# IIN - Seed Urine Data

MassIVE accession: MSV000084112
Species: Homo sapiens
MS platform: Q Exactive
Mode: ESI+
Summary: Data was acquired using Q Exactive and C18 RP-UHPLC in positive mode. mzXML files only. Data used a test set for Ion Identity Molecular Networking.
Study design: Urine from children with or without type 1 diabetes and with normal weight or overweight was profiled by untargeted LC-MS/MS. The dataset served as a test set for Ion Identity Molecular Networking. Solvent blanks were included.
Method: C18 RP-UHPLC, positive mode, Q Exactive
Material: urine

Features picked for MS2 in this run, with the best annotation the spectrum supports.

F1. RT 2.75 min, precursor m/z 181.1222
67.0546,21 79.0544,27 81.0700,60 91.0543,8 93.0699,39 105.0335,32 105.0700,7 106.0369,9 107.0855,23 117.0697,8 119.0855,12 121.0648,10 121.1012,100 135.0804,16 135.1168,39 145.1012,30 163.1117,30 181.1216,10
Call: Peaks explained: 121.1012 C9H13+, 81.0700 C6H9+. The ion is C11H17O2+.

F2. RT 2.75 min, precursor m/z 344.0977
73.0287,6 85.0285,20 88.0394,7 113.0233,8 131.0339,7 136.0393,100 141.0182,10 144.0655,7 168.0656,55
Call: Peaks explained: 168.0656 C8H10NO3+, 141.0182 C6H5O4+, 136.0393 C7H6NO2+, 85.0285 C4H5O2+. The ion is C14H18NO9+.

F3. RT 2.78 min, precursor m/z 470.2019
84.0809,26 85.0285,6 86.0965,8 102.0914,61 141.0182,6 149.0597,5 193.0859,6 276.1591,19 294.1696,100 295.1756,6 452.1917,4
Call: Fragment formulas: 294.1696 C16H24NO4+, 276.1591 C16H22NO3+, 102.0914 C5H12NO+, 84.0809 C5H10N+. Tentative composition C22H32NO10+.

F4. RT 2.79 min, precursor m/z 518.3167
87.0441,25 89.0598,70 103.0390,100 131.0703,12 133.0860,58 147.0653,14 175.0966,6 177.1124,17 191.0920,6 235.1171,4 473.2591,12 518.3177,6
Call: Fragments: 103.0390 C4H7O3+, 89.0598 C4H9O2+. Ion C22H48NO12+, likely [M+NH4]+ of C22H44O12; structure open.
Chance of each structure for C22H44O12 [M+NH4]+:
  CCOC(=O)COCCOCCOCCOCCOCCOCCOCCOCCOCCO (in silico) 20%
  COC(=O)CCOCCOCCOCCOCCOCCOCCOCCOCCOCCO 3%
  other 77%

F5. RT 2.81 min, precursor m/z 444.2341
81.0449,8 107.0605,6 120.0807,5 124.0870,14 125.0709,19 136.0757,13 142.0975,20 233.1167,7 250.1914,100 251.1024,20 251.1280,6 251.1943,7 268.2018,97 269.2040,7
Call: Peaks explained: 268.2018 C14H26N3O2+, 250.1914 C14H24N3O+, 142.0975 C6H12N3O+. Ion C20H34N3O8+, likely [M+H]+ of C20H33N3O8; structure open.
Chance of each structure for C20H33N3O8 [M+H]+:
  CCCCCCCC(=O)NC(COC1OC(C(=O)O)C(O)C(O)C1O)Cc1cnc[nH]1 (in silico) 13%
  other 87%

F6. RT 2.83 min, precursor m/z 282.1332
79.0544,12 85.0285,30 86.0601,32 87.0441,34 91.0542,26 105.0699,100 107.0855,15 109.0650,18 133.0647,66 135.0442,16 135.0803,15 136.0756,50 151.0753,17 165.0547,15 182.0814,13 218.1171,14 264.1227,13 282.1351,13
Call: Main product ions: 136.0756 C8H10NO+, 133.0647 C9H9O+, 105.0699 C8H9+. Ion C14H20NO5+, likely [M+H]+ of C14H19NO5; structure open.

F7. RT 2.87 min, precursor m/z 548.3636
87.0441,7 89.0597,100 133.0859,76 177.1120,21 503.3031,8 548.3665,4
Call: Fragments: 133.0859 C6H13O3+, 89.0597 C4H9O2+. Ion C24H54NO12+, likely [M+NH4]+ of C24H50O12; structure open.
Chance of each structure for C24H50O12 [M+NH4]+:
  CCOCCOCCOCCOCCOCCOCCOCCOCCOCCOCCOCCO (in silico) 13%
  other 87%

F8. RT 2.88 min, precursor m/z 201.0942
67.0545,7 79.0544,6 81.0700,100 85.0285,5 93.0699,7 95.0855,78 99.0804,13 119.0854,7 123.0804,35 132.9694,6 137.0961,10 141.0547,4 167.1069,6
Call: Fragments: 95.0855 C7H11+, 81.0700 C6H9+. The ion is C10H17O2S+.

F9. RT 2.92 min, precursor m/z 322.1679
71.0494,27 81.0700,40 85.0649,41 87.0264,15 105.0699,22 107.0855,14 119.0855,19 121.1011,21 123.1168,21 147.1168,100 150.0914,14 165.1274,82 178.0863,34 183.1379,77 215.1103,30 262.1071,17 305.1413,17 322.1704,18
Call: Peaks explained: 215.1103 C11H19O2S+, 183.1379 C11H19O2+, 165.1274 C11H17O+, 147.1168 C11H15+, 85.0649 C5H9O+, 81.0700 C6H9+. Ion C14H28NO5S+, likely [M+H]+ of C14H27NO5S; structure open. Likely class: Carboxylic acids and derivatives.

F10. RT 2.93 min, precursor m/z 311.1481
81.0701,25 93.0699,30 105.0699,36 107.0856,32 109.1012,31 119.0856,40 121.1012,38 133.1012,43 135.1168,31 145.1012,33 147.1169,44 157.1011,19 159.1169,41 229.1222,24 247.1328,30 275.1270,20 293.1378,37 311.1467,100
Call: Fragment formulas: 293.1378 C16H21O5+, 159.1169 C12H15+, 147.1169 C11H15+, 133.1012 C10H13+, 121.1012 C9H13+, 119.0856 C9H11+. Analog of Verrucarol (CC1=CC2OC3CC(O)C(C)(C2(CO)CC1)C31CO1); mass difference +43.9898, +CO2. 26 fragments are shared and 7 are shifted. Formula C16H22O6, [M+H]+. Treat the relationship as a lead only.

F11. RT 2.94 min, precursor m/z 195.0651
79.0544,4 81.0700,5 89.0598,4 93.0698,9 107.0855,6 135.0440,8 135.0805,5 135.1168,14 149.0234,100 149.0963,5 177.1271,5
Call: Fragments: 149.0234 C8H5O3+, 135.0440 C8H7O2+, 107.0855 C8H11+, 93.0698 C7H9+. The ion is C10H11O4+.

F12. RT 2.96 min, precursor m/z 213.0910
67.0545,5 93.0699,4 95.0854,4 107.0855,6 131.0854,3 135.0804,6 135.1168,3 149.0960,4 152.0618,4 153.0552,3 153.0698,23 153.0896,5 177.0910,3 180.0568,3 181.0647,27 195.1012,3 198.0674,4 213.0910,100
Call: Main product ions: 181.0647 C13H9O+, 153.0698 C12H9+, 67.0545 C5H7+. The ion is C14H13O2+.

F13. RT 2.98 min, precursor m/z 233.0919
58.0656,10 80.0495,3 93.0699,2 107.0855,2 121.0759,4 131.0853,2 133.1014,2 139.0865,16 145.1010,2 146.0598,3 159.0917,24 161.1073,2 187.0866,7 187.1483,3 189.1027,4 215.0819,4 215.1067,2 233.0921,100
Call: Peaks explained: 187.0866 C11H11N2O+, 159.0917 C10H11N2+, 58.0656 C3H8N+. Ion C12H13N2O3+, likely [M+H]+ of C12H12N2O3; structure open.

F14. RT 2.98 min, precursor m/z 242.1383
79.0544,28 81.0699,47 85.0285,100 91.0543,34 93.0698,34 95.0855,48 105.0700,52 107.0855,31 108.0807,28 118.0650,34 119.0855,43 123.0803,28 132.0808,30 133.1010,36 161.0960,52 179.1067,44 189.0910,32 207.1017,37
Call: Fragment formulas: 179.1067 C11H15O2+, 161.0960 C11H13O+, 105.0700 C8H9+, 95.0855 C7H11+, 85.0285 C4H5O2+, 81.0699 C6H9+. The ion is C12H20NO4+.

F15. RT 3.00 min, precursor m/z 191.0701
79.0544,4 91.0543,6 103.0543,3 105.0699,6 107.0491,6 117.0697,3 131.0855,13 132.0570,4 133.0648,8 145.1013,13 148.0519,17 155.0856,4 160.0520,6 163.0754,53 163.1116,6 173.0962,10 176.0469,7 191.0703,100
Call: Main product ions: 163.0754 C10H11O2+, 133.0648 C9H9O+, 107.0491 C7H7O+, 105.0699 C8H9+, 91.0543 C7H7+, 79.0544 C6H7+. The ion is C11H11O3+.

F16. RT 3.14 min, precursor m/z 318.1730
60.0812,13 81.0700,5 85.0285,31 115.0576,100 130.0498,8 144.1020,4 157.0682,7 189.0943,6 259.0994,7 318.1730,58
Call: Main product ions: 259.0994 C12H19O4S+, 157.0682 C8H13OS+, 130.0498 C5H8NO3+, 115.0576 C6H11S+, 85.0285 C4H5O2+, 60.0812 C3H10N+. Best formula C15H27NO4S as [M+H]+; not identified further.

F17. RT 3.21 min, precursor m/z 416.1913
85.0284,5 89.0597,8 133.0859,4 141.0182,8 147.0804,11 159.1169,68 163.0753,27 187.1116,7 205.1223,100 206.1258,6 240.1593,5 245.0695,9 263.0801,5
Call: Ion C19H30NO9+, likely [M+NH4]+ of C19H26O9; structure open.

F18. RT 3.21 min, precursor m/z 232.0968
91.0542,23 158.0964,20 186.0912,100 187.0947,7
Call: Main product ions: 186.0912 C12H12NO+, 158.0964 C11H12N+, 91.0542 C7H7+. Ion C13H14NO3+, likely [M+H]+ of C13H13NO3; structure open.

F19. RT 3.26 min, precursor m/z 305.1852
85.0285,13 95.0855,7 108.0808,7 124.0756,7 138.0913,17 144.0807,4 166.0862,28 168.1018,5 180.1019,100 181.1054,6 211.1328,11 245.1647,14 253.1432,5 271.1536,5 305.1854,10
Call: Fragment formulas: 180.1019 C10H14NO2+, 166.0862 C9H12NO2+, 138.0913 C8H12NO+. The ion is C17H25N2O3+.

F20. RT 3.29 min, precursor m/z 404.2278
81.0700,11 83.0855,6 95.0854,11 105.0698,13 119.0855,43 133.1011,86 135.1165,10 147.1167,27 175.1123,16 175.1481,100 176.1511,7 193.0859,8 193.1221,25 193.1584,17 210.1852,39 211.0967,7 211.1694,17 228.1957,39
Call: Fragment formulas: 210.1852 C13H24NO+, 175.1481 C13H19+, 133.1011 C10H13+, 119.0855 C9H11+. The ion is C19H34NO8+.

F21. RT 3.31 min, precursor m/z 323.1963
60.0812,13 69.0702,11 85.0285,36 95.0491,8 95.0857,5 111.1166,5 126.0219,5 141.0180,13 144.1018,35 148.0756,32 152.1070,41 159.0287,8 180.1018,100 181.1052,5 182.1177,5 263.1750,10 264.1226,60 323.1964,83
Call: Assigned ions: 264.1226 C14H18NO4+, 180.1018 C10H14NO2+, 152.1070 C9H14NO+. Ion C17H27N2O4+, likely [M+H]+ of C17H26N2O4; structure open.
Chance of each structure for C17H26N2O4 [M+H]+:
  CCCCc1ccc(C(=O)OC(CC(=O)[O-])C[N+](C)(C)C)nc1 (in silico) 17%
  other 83%

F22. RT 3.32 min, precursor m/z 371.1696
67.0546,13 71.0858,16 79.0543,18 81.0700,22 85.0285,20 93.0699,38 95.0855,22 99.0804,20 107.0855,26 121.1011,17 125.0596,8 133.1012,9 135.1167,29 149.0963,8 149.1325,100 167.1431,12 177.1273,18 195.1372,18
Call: The ion is C18H27O8+. This ion alone may not settle the call.

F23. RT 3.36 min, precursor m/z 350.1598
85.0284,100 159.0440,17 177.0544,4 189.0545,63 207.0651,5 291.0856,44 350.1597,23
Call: Assigned ions: 189.0545 C11H9O3+, 85.0284 C4H5O2+. The ion is C18H24NO6+.

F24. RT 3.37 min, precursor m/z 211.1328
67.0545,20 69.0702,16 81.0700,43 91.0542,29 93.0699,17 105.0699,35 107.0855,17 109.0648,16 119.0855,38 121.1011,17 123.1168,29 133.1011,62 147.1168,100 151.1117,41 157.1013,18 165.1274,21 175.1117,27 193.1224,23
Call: Fragments: 147.1168 C11H15+, 133.1011 C10H13+, 81.0700 C6H9+. The ion is C12H19O3+.

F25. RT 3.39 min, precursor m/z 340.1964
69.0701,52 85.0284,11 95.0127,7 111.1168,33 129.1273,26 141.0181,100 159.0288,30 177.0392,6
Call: Main product ions: 159.0288 C6H7O5+, 141.0181 C6H5O4+, 129.1273 C8H17O+, 111.1168 C8H15+, 85.0284 C4H5O2+, 69.0701 C5H9+. Ion C14H30NO8+, likely [M+NH4]+ of C14H26O8; structure open.

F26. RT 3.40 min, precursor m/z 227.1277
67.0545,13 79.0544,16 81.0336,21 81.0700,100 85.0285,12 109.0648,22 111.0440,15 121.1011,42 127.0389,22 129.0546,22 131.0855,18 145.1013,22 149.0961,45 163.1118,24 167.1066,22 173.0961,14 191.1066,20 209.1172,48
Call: Main product ions: 209.1172 C12H17O3+, 81.0700 C6H9+. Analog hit: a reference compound | CC(=O)CCCCC(=O)CCCCC(=O)O | [M+H-H2O]+ | delta +15.9949 | +O. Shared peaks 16, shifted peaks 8. That gives C12H19O4+. Treat the relationship as a lead only.

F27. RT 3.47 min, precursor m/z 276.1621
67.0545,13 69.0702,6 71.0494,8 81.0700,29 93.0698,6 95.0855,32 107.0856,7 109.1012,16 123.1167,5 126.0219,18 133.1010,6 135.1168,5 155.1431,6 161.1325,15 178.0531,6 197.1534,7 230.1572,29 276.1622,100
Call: Assigned ions: 230.1572 C12H24NOS+, 126.0219 C2H8NO3S+, 95.0855 C7H11+, 81.0700 C6H9+. Formula only (level 4): ion C13H26NO3S+; adduct uncertain.

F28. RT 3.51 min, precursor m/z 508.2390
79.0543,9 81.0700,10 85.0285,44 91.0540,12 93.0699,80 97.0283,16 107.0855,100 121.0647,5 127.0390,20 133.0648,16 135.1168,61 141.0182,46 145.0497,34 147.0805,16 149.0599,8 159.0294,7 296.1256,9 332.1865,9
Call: Peaks explained: 141.0182 C6H5O4+, 135.1168 C10H15+, 107.0855 C8H11+, 93.0699 C7H9+. Ion C22H38NO12+, likely [M+NH4]+ of C22H34O12; structure open.

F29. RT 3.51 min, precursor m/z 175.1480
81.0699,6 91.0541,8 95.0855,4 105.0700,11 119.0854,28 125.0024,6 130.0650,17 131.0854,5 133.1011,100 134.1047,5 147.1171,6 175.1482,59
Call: Peaks explained: 133.1011 C10H13+, 119.0854 C9H11+. The ion is C13H19+.
